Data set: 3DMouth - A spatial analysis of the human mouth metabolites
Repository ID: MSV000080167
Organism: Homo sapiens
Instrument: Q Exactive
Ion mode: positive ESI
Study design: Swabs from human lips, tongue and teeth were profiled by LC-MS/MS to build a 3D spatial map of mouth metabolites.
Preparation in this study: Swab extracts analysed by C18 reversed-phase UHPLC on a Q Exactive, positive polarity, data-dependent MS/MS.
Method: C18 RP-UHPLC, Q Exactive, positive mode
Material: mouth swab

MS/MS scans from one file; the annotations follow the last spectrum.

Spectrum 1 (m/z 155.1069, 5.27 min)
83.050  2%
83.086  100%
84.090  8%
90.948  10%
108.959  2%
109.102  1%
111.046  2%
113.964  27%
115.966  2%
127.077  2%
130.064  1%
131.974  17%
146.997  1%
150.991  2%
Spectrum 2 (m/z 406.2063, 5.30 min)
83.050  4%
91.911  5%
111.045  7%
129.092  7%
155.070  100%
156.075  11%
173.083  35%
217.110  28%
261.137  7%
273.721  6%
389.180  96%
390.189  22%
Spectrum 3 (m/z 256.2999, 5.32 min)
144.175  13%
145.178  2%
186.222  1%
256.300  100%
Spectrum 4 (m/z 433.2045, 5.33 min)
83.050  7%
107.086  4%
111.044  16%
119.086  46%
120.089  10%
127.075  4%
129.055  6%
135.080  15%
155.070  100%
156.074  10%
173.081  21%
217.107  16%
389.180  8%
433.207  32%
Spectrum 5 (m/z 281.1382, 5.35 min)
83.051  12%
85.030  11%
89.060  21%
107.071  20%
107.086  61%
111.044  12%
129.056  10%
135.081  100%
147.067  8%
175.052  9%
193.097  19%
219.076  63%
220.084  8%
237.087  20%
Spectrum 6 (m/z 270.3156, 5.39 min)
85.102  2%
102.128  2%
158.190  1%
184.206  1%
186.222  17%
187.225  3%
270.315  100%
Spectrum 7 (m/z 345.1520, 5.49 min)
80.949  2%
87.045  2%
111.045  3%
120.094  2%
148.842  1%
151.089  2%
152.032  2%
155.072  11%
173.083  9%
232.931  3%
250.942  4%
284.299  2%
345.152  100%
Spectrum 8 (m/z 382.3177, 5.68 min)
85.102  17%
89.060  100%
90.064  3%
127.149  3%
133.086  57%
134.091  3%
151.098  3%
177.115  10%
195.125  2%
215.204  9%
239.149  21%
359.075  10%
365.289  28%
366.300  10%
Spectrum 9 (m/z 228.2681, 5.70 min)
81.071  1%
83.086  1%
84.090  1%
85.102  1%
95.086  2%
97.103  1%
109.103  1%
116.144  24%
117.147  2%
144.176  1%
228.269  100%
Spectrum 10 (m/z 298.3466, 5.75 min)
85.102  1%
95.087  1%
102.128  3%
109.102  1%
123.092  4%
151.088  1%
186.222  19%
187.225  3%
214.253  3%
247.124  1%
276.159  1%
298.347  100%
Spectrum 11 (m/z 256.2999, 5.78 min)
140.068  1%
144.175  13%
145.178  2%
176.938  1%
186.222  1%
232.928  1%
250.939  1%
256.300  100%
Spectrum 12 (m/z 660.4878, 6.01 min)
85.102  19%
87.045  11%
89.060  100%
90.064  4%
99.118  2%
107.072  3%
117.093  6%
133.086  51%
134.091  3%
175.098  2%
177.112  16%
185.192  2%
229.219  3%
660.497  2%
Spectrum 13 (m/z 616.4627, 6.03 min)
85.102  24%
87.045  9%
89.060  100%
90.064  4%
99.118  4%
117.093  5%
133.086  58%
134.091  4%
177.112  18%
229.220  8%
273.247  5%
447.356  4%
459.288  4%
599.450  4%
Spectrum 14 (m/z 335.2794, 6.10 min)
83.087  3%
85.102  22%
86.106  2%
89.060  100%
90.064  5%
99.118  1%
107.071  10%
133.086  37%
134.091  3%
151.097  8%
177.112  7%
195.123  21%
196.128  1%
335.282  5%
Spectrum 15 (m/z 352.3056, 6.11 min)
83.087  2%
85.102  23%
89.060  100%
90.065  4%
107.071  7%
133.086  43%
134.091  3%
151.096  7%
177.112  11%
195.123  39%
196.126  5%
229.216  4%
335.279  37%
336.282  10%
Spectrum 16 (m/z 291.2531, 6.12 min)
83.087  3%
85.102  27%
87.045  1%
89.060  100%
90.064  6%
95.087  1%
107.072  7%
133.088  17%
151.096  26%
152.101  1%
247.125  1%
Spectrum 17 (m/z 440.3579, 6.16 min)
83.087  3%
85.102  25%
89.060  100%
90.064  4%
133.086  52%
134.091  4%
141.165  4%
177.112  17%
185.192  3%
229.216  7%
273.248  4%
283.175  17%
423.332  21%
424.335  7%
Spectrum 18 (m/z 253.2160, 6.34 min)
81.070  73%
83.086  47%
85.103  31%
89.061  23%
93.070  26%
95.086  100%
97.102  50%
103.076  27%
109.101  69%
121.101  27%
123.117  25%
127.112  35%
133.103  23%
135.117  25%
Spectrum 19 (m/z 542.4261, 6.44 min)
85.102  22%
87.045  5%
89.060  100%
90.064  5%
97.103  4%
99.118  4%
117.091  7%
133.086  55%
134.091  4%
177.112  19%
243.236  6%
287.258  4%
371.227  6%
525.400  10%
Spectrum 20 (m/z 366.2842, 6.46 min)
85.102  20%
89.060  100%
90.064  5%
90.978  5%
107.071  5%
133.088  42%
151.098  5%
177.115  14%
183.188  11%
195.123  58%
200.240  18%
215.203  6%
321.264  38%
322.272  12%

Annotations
1 (155.1069): Ion formula C9H15O2+; adduct and structure open.
Peak assignments: 83.086 C6H11+
Possible structures for C9H14O2 [M+H]+ (probability): [(E)-hex-3-enyl] prop-2-enoate, C=CC(=O)OCCC=CCC 0.21; something else 0.79
2 (406.2063): Ion formula C18H32NO9+; adduct and structure open. Class: Carboxylic acids and derivatives.
Peak assignments: 389.180 C18H29O9+; 261.137 C12H21O6+; 173.083 C8H13O4+; 155.070 C8H11O3+; 129.092 C7H13O2+; 111.045 C6H7O2+; 83.050 C5H7O+
3 (256.2999): Ion formula C17H38N+; adduct and structure open. Class: Organonitrogen compounds.
Peak assignments: 256.300 C17H38N+ precursor; 186.222 C12H28N+; 144.175 C9H22N+
4 (433.2045): Ion C20H33O10+, likely [M+H]+ of C20H32O10; structure open. Class: Carboxylic acids and derivatives.
Peak assignments: 433.207 C20H33O10+ precursor; 389.180 C18H29O9+; 217.107 C10H17O5+; 173.081 C8H13O4+; 155.070 C8H11O3+; 135.080 C9H11O+; 129.055 C6H9O3+; 127.075 C7H11O2+; 119.086 C9H11+; 111.044 C6H7O2+; 107.086 C8H11+; 83.050 C5H7O+
Possible structures for C20H32O10 [M+H]+ (probability): 1,4,7,14,17,20-hexaoxacyclohexacosane-8,13,21,26-tetrone, O=C1CCCCC(=O)OCCOCCOC(=O)CCCCC(=O)OCCOCCO1 0.43; something else 0.57
5 (281.1382): Ion formula C15H21O5+; adduct and structure open.
Peak assignments: 147.067 C6H11O4+; 135.081 C9H11O+; 129.056 C6H9O3+; 111.044 C6H7O2+; 107.086 C8H11+; 107.071 C4H11O3+; 89.060 C4H9O2+; 85.030 C4H5O2+; 83.051 C5H7O+
Possible structures for C15H22O6 [M+H-H2O]+ (probability): Cc1ccc(C2OC(CO)C(O)C(C(O)CO)O2)cc1C 0.09; Cc1ccc(C2OCC(O)C(C(O)C(O)CO)O2)c(C)c1 0.05; something else 0.86
6 (270.3156): Ion formula C18H40N+; adduct and structure open. Class: Organonitrogen compounds.
Peak assignments: 270.315 C18H40N+ precursor; 186.222 C12H28N+; 158.190 C10H24N+; 102.128 C6H16N+; 85.102 C6H13+
7 (345.1520): Ion formula C14H26NaO8+; adduct and structure open. This ion alone may not settle the call.
Peak assignments: 345.152 C14H26NaO8+ precursor; 173.083 C8H13O4+; 155.072 C8H11O3+; 111.045 C6H7O2+; 87.045 C4H7O2+
8 (382.3177): Ion C19H44NO6+, likely [M+NH4]+ of C19H40O6; structure open. Class: Organooxygen compounds.
Peak assignments: 365.289 C19H41O6+; 239.149 C10H23O6+; 133.086 C6H13O3+; 89.060 C4H9O2+; 85.102 C6H13+
Possible structures for C19H40O6 [M+NH4]+ (probability): 3,6,9,12,15-Pentaoxatetracosan-1-ol, CCCCCCCCCOCCOCCOCCOCCOCCO 0.30; CC(C)CCCCCCOCCOCCOCCOCCOCCO 0.05; CCCCCC(C)CCOCCOCCOCCOCCOCCO 0.03; something else 0.62
9 (228.2681): Ion formula C15H34N+; adduct and structure open. Class: Organonitrogen compounds.
Peak assignments: 228.269 C15H34N+ precursor; 116.144 C7H18N+; 83.086 C6H11+
10 (298.3466): Ion formula C20H44N+; adduct and structure open. Class: Organonitrogen compounds.
Peak assignments: 298.347 C20H44N+ precursor; 214.253 C14H32N+; 186.222 C12H28N+; 102.128 C6H16N+; 85.102 C6H13+
11 (256.2999): Ion formula C17H38N+; adduct and structure open. Class: Organonitrogen compounds.
Peak assignments: 256.300 C17H38N+ precursor; 186.222 C12H28N+; 144.175 C9H22N+
12 (660.4878): Ion C32H70NO12+, likely [M+NH4]+ of C32H66O12; structure open. Class: Organooxygen compounds.
Peak assignments: 660.497 C32H70NO12+ precursor; 177.112 C8H17O4+; 133.086 C6H13O3+; 117.093 C6H13O2+; 89.060 C4H9O2+; 87.045 C4H7O2+; 85.102 C6H13+
Possible structures for C32H66O12 [M+NH4]+ (probability): CCCCCCCCCCOCCOCCOCCOCCOCCOCCOCCOCCOCCOCCOCCO 0.47; something else 0.53
13 (616.4627): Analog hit: Polidocanol | CCCCCCCCCCCCOCCOCCOCCOCCOCCOCCOCCOCCOCCO | [M+NH4]+ | delta +15.9949 | +O. Formula C30H62O11, [M+NH4]+. Suggests an extra oxygen (hydroxylated or oxidized form). The formula is firmer than the structure.
Peak assignments: 177.112 C8H17O4+; 133.086 C6H13O3+; 117.093 C6H13O2+; 99.118 C7H15+; 89.060 C4H9O2+; 87.045 C4H7O2+; 85.102 C6H13+
14 (335.2794): Ion C18H39O5+, likely [M+H]+ of C18H38O5; structure open. Class: Organooxygen compounds.
Peak assignments: 335.282 C18H39O5+ precursor; 195.123 C8H19O5+; 151.097 C6H15O4+; 107.071 C4H11O3+; 85.102 C6H13+
Possible structures for C18H38O5 [M+H]+ (probability): 2-[2-[2-(2-decoxyethoxy)ethoxy]ethoxy]ethanol, CCCCCCCCCCOCCOCCOCCOCCO 0.30; 2-[2-[2-[2-(3-methylnonoxy)ethoxy]ethoxy]ethoxy]ethanol, CCCCCCC(C)CCOCCOCCOCCOCCO 0.07; 2-[2-[2-[2-(8-methylnonoxy)ethoxy]ethoxy]ethoxy]ethanol, CC(C)CCCCCCCOCCOCCOCCOCCO 0.06; 2-[2-[2-[2-(7-methylnonoxy)ethoxy]ethoxy]ethoxy]ethanol, CCC(C)CCCCCCOCCOCCOCCOCCO 0.03; something else 0.54
15 (352.3056): Ion C18H42NO5+, likely [M+NH4]+ of C18H38O5; structure open. Class: Organooxygen compounds.
Peak assignments: 335.279 C18H39O5+; 195.123 C8H19O5+; 151.096 C6H15O4+; 107.071 C4H11O3+; 85.102 C6H13+
Possible structures for C18H38O5 [M+NH4]+ (probability): 2-[2-[2-(2-decoxyethoxy)ethoxy]ethoxy]ethanol, CCCCCCCCCCOCCOCCOCCOCCO 0.37; 2-[2-[2-[2-(8-methylnonoxy)ethoxy]ethoxy]ethoxy]ethanol, CC(C)CCCCCCCOCCOCCOCCOCCO 0.05; something else 0.58
16 (291.2531): Ion C16H35O4+, likely [M+H]+ of C16H34O4; structure open. Class: Organooxygen compounds.
Peak assignments: 151.096 C6H15O4+; 107.072 C4H11O3+; 85.102 C6H13+
Possible structures for C16H34O4 [M+H]+ (probability): 2-[2-(2-decoxyethoxy)ethoxy]ethanol, CCCCCCCCCCOCCOCCOCCO 0.30; 2-[2-[2-(8-methylnonoxy)ethoxy]ethoxy]ethanol, CC(C)CCCCCCCOCCOCCOCCO 0.16; 2-[2-[2-(7-methylnonoxy)ethoxy]ethoxy]ethanol, CCC(C)CCCCCCOCCOCCOCCO 0.06; 2-[2-[2-(3-methylnonoxy)ethoxy]ethoxy]ethanol, CCCCCCC(C)CCOCCOCCOCCO 0.06; something else 0.42
17 (440.3579): Ion C22H50NO7+, likely [M+NH4]+ of C22H46O7; structure open. Class: Organooxygen compounds.
Peak assignments: 423.332 C22H47O7+; 283.175 C12H27O7+; 229.216 C14H29O2+; 177.112 C8H17O4+; 133.086 C6H13O3+; 89.060 C4H9O2+; 85.102 C6H13+
Possible structures for C22H46O7 [M+NH4]+ (probability): CCCCCCCCCCOCCOCCOCCOCCOCCOCCO 0.45; CC(C)CCCCCCCOCCOCCOCCOCCOCCOCCO 0.06; something else 0.49
18 (253.2160): Ion formula C16H29O2+; adduct and structure open. Class: Fatty Acyls.
Peak assignments: 135.117 C10H15+; 133.103 C10H13+; 127.112 C8H15O+; 123.117 C9H15+; 121.101 C9H13+; 109.101 C8H13+; 103.076 C5H11O2+; 97.102 C7H13+; 95.086 C7H11+; 93.070 C7H9+; 85.103 C6H13+; 83.086 C6H11+; 81.070 C6H9+
19 (542.4261): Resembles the [M+NH4]+ spectrum of Polidocanol (CCCCCCCCCCCCOCCOCCOCCOCCOCCOCCOCCOCCOCCO, m/z 600.4681); the precursor differs by -C3H6O. Ion C27H60NO9+, neutral C27H56O9. The link is tentative.
Peak assignments: 525.400 C27H57O9+; 371.227 C16H35O9+; 177.112 C8H17O4+; 133.086 C6H13O3+; 117.091 C6H13O2+; 99.118 C7H15+; 97.103 C7H13+; 89.060 C4H9O2+; 87.045 C4H7O2+; 85.102 C6H13+
20 (366.2842): Ion C18H40NO6+, likely [M+NH4]+ of C18H36O6; structure open. Class: Carboxylic acids and derivatives.
Peak assignments: 321.264 C17H37O5+; 215.203 C13H27O2+; 195.123 C8H19O5+; 151.098 C6H15O4+; 133.088 C6H13O3+; 107.071 C4H11O3+; 89.060 C4H9O2+; 85.102 C6H13+
